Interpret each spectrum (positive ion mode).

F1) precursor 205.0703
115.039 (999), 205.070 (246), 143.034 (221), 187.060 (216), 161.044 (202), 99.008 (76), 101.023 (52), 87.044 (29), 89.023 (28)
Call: Ion formula C8H13O6+; adduct and structure open. Confidence 1.00. RT 0.4 min.
Peak formulas, by exact mass: 205.070 = C8H13O6+ (precursor) | 187.060 = C8H11O5+ loss of H2O | 161.044 = C6H9O5+ loss of C2H4O | 143.034 = C6H7O4+ loss of C2H6O2 | 115.039 = C5H7O3+ loss of C3H6O3 | 101.023 = C4H5O3+ | 99.008 = C4H3O3+

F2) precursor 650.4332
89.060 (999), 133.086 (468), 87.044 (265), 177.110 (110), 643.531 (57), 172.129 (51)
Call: Likely formula C29H60O14 ([M+NH4]+, ion C29H64NO14+). Class: Organooxygen compounds. Confidence 0.91. RT 3.4 min.
Peak formulas, by exact mass: 133.086 = C6H13O3+ | 89.060 = C4H9O2+ | 87.044 = C4H7O2+

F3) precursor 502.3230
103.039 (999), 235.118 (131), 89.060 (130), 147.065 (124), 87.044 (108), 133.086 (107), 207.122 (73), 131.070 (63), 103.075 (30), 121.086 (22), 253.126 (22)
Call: Likely formula C22H44O11 ([M+NH4]+, ion C22H48NO11+). Confidence 0.98. RT 3.5 min.
Possible structures for C22H44O11 [M+NH4]+ (probability): 34% CC(C)(C)OC(=O)COCCOCCOCCOCCOCCOCCOCCOCCO | 6% COCCOCCOCCOCCOCCOCCOCCOCCOCC(=O)OC(C)C (in silico) | 60% not listed
Peak formulas, by exact mass: 235.118 = C10H19O6+ | 207.122 = C9H19O5+ | 147.065 = C6H11O4+ | 133.086 = C6H13O3+ | 131.070 = C6H11O3+ | 103.039 = C4H7O3+ | 89.060 = C4H9O2+ | 87.044 = C4H7O2+

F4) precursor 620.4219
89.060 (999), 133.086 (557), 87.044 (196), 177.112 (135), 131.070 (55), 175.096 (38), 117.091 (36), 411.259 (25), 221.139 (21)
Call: Likely formula C28H58O13 ([M+NH4]+, ion C28H62NO13+). Class: Organooxygen compounds. Confidence 0.94. RT 3.6 min.
Peak formulas, by exact mass: 177.112 = C8H17O4+ | 133.086 = C6H13O3+ | 131.070 = C6H11O3+ | 89.060 = C4H9O2+ | 87.044 = C4H7O2+

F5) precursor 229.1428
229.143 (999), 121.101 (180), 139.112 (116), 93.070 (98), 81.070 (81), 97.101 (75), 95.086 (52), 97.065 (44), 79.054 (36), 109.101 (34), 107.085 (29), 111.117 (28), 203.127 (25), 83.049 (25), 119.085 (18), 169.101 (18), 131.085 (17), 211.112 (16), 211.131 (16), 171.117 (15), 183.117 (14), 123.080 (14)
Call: Level 3: related to the [M+H]+ ion of 10-Methoxy-10-oxodecanoic acid, COC(=O)CCCCCCCCC(=O)O, with +C (+12.0000 Da). (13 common, 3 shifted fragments) That gives C12H20O4 ([M+H]+). The formula is firmer than the structure. RT 3.6 min.
Peak formulas, by exact mass: 229.143 = C12H21O4+ (precursor) | 203.127 = C10H19O4+ loss of C2H2 | 139.112 = C9H15O+ loss of C3H6O3 | 131.085 = C10H11+ loss of C2H10O4 | 121.101 = C9H13+ | 119.085 = C9H11+ | 111.117 = C8H15+ | 109.101 = C8H13+ | 107.085 = C8H11+ | 97.101 = C7H13+ | 97.065 = C6H9O+ | 95.086 = C7H11+ | 93.070 = C7H9+ | 83.049 = C5H7O+ | 81.070 = C6H9+ | 79.054 = C6H7+

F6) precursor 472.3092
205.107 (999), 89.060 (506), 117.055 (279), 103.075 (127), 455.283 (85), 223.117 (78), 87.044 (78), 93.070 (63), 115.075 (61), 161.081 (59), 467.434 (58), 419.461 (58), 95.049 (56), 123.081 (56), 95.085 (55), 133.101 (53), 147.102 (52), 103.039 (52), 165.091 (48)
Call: Likely formula C21H42O10 ([M+NH4]+, ion C21H46NO10+). Confidence 0.95. RT 3.8 min.
Peak formulas, by exact mass: 455.283 = C21H43O10+ loss of NH3 | 223.117 = C9H19O6+ | 205.107 = C9H17O5+ | 165.091 = C10H13O2+ | 161.081 = C7H13O4+ | 147.102 = C7H15O3+ | 133.101 = C10H13+ | 123.081 = C8H11O+ | 117.055 = C5H9O3+ | 115.075 = C6H11O2+ | 103.075 = C5H11O2+ | 103.039 = C4H7O3+ | 95.085 = C7H11+ | 95.049 = C6H7O+ | 93.070 = C7H9+ | 89.060 = C4H9O2+ | 87.044 = C4H7O2+

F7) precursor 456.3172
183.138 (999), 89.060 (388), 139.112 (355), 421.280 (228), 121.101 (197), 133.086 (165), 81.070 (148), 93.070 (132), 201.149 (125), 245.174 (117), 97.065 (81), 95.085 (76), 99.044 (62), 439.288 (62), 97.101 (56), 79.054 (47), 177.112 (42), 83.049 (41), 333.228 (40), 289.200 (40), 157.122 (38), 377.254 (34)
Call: Likely formula C21H42O9 ([M+NH4]+, ion C21H46NO9+). Confidence 0.99. RT 3.9 min.
Possible structures for C21H42O9 [M+NH4]+ (probability): 7% O=C(CCCCCCCCO)OCCOCCOCCOCCOCCOCCO (in silico) | 3% O=C(O)CCCCCCCCOCCOCCOCCOCCOCCOCCO (in silico) | 90% not listed
Peak formulas, by exact mass: 439.288 = C21H43O9+ loss of NH3 | 421.280 = C21H41O8+ loss of H2O + NH3 | 245.174 = C13H25O4+ | 201.149 = C11H21O3+ | 183.138 = C11H19O2+ | 177.112 = C8H17O4+ | 139.112 = C9H15O+ | 133.086 = C6H13O3+ | 121.101 = C9H13+ | 99.044 = C5H7O2+ | 97.101 = C7H13+ | 97.065 = C6H9O+ | 95.085 = C7H11+ | 93.070 = C7H9+ | 89.060 = C4H9O2+ | 83.049 = C5H7O+ | 81.070 = C6H9+ | 79.054 = C6H7+

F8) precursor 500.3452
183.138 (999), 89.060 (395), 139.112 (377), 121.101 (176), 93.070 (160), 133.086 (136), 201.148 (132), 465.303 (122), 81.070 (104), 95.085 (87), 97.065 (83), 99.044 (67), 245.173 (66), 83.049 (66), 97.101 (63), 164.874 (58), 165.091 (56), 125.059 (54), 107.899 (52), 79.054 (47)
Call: Likely formula C23H46O10 ([M+NH4]+, ion C23H50NO10+). Confidence 0.97. RT 3.9 min.
Peak formulas, by exact mass: 201.148 = C11H21O3+ | 183.138 = C11H19O2+ | 165.091 = C10H13O2+ | 139.112 = C9H15O+ | 133.086 = C6H13O3+ | 125.059 = C7H9O2+ | 121.101 = C9H13+ | 99.044 = C5H7O2+ | 97.101 = C7H13+ | 97.065 = C6H9O+ | 95.085 = C7H11+ | 93.070 = C7H9+ | 89.060 = C4H9O2+ | 83.049 = C5H7O+ | 81.070 = C6H9+ | 79.054 = C6H7+

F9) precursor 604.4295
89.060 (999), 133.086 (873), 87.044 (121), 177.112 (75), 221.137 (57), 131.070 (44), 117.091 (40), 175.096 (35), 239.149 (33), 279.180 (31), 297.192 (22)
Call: Likely formula C28H58O12 ([M+NH4]+, ion C28H62NO12+). Confidence 0.93. RT 4.0 min.
Possible structures for C28H58O12 [M+NH4]+ (probability): 9% CC(CO)OCC(C)OCC(C)OCC(C)OCC(C)OCC(C)OCCOCCOCCOCCOCCO (in silico) | 4% CC(O)COC(C)COC(C)COC(C)COC(C)COC(C)COCCOCCOCCOCCOCCO (in silico) | 87% not listed
Peak formulas, by exact mass: 177.112 = C8H17O4+ | 133.086 = C6H13O3+ | 131.070 = C6H11O3+ | 117.091 = C6H13O2+ | 89.060 = C4H9O2+ | 87.044 = C4H7O2+

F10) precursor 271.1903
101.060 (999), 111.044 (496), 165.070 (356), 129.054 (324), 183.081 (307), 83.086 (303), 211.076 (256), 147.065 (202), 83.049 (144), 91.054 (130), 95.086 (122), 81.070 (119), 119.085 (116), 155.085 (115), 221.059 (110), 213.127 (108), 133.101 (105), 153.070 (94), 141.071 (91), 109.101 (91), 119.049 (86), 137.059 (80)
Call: Ion formula C15H27O4+; adduct and structure open. Confidence 0.98. RT 4.4 min.
Possible structures for C15H26O4 [M+H]+ (probability): 13% 6-[(Z)-non-3-enoxy]-6-oxohexanoic acid, CCCCCC=CCCOC(=O)CCCCC(=O)O | 87% not listed
Peak formulas, by exact mass: 155.085 = C12H11+ | 147.065 = C6H11O4+ | 137.059 = C8H9O2+ | 133.101 = C10H13+ | 129.054 = C6H9O3+ | 119.085 = C9H11+ | 119.049 = C8H7O+ | 111.044 = C6H7O2+ | 109.101 = C8H13+ | 101.060 = C5H9O2+ | 95.086 = C7H11+ | 91.054 = C7H7+ | 83.086 = C6H11+ | 83.049 = C5H7O+ | 81.070 = C6H9+

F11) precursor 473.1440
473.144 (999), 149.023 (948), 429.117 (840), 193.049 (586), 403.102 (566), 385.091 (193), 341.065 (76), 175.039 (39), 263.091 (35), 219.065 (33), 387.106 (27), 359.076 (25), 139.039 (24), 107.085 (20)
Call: Ion formula C24H25O10+; adduct and structure open. Confidence 0.90. RT 5.0 min.
Peak formulas, by exact mass: 473.144 = C24H25O10+ (precursor) | 429.117 = C22H21O9+ loss of C2H4O | 403.102 = C20H19O9+ loss of C4H6O | 385.091 = C20H17O8+ loss of C4H8O2 | 341.065 = C18H13O7+ | 193.049 = C10H9O4+ | 175.039 = C10H7O3+ | 149.023 = C8H5O3+

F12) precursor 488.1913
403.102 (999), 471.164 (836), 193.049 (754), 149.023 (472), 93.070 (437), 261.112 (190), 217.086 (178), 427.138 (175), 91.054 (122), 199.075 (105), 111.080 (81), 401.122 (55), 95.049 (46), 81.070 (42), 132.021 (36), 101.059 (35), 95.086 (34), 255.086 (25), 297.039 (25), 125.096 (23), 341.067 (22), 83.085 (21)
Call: Likely formula C25H26O9 ([M+NH4]+, ion C25H30NO9+). Confidence 0.80. RT 5.8 min.
Possible structures for C25H26O9 [M+NH4]+ (probability): 14% O=C1OCCCCCOC(=O)c2ccc(cc2)C(=O)OCCOCCOC(=O)c2ccc1cc2 (in silico) | 86% not listed
Peak formulas, by exact mass: 471.164 = C25H27O9+ loss of NH3 | 427.138 = C23H23O8+ loss of C2H7NO | 403.102 = C20H19O9+ loss of C5H11N | 401.122 = C21H21O8+ loss of C4H9NO | 261.112 = C15H17O4+ | 217.086 = C13H13O3+ | 199.075 = C13H11O2+ | 193.049 = C10H9O4+ | 149.023 = C8H5O3+ | 111.080 = C7H11O+ | 95.049 = C6H7O+ | 93.070 = C7H9+ | 91.054 = C7H7+ | 81.070 = C6H9+

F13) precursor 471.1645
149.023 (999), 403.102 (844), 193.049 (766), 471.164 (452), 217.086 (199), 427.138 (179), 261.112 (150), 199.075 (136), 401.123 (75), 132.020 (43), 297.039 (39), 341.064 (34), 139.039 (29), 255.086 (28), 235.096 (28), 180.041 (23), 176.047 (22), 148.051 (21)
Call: Ion formula probably C25H27O9+. Confidence 0.78. Possibly an in-source product of F12. RT 5.8 min.
Peak formulas, by exact mass: 471.164 = C25H27O9+ (precursor) | 427.138 = C23H23O8+ loss of C2H4O | 403.102 = C20H19O9+ loss of C5H8 | 401.123 = C21H21O8+ loss of C4H6O | 261.112 = C15H17O4+ | 217.086 = C13H13O3+ | 199.075 = C13H11O2+ | 193.049 = C10H9O4+ | 149.023 = C8H5O3+

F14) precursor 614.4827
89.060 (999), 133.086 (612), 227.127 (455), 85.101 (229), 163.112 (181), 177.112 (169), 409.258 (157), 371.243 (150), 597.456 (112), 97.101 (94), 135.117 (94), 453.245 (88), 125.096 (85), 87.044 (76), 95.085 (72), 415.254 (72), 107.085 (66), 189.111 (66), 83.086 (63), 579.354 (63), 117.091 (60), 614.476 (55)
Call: Likely formula C31H64O10 ([M+NH4]+, ion C31H68NO10+). Confidence 0.99. RT 6.7 min.
Possible structures for C31H64O10 [M+NH4]+ (probability): 30% CCCCCCCCCCCCCOCCOCCOCCOCCOCCOCCOCCOCCOCCO | 15% CC(C)CCCCCCCCCCOCCOCCOCCOCCOCCOCCOCCOCCOCCO | 55% not listed
Peak formulas, by exact mass: 597.456 = C31H65O10+ loss of NH3 | 415.254 = C18H39O10+ | 227.127 = C12H19O4+ | 189.111 = C9H17O4+ | 177.112 = C8H17O4+ | 163.112 = C11H15O+ | 135.117 = C10H15+ | 133.086 = C6H13O3+ | 125.096 = C8H13O+ | 117.091 = C6H13O2+ | 107.085 = C8H11+ | 97.101 = C7H13+ | 95.085 = C7H11+ | 89.060 = C4H9O2+ | 87.044 = C4H7O2+ | 85.101 = C6H13+ | 83.086 = C6H11+

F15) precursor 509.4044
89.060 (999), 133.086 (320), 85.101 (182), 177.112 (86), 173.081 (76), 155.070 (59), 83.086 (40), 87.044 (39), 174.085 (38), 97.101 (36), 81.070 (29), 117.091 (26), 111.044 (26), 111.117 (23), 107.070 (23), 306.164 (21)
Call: Ion formula C27H57O8+; adduct and structure open. Confidence 1.00. RT 6.9 min.
Peak formulas, by exact mass: 173.081 = C8H13O4+ | 155.070 = C8H11O3+ | 85.101 = C6H13+

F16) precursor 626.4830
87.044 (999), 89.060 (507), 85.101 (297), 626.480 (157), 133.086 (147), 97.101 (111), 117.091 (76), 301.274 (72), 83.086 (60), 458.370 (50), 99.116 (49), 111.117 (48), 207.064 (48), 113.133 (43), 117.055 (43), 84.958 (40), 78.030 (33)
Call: Likely formula C32H64O10 ([M+NH4]+, ion C32H68NO10+). Confidence 0.99. RT 7.7 min.
Possible structures for C32H64O10 [M+NH4]+ (probability): 5% C=COCCOCCOCCOCCOCCOCCOCCOCCOCCOCCCCCCCCCCCC | 5% CCCCCCCCCCCCCCOCCOCCOCCOCCOCCOCCOCCOCCOC(C)=O (in silico) | 90% not listed
Peak formulas, by exact mass: 626.480 = C32H68NO10+ (precursor) | 301.274 = C18H37O3+ | 133.086 = C6H13O3+ | 117.091 = C6H13O2+ | 117.055 = C5H9O3+ | 113.133 = C8H17+ | 111.117 = C8H15+ | 99.116 = C7H15+ | 97.101 = C7H13+ | 89.060 = C4H9O2+ | 87.044 = C4H7O2+ | 85.101 = C6H13+ | 83.086 = C6H11+

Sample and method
Source given for the study: Homo sapiens
Acquired on: Q Exactive
Extract: ethanol
Material: surface swab
Setting: house
Title: Homechem LCMS data
Keywords: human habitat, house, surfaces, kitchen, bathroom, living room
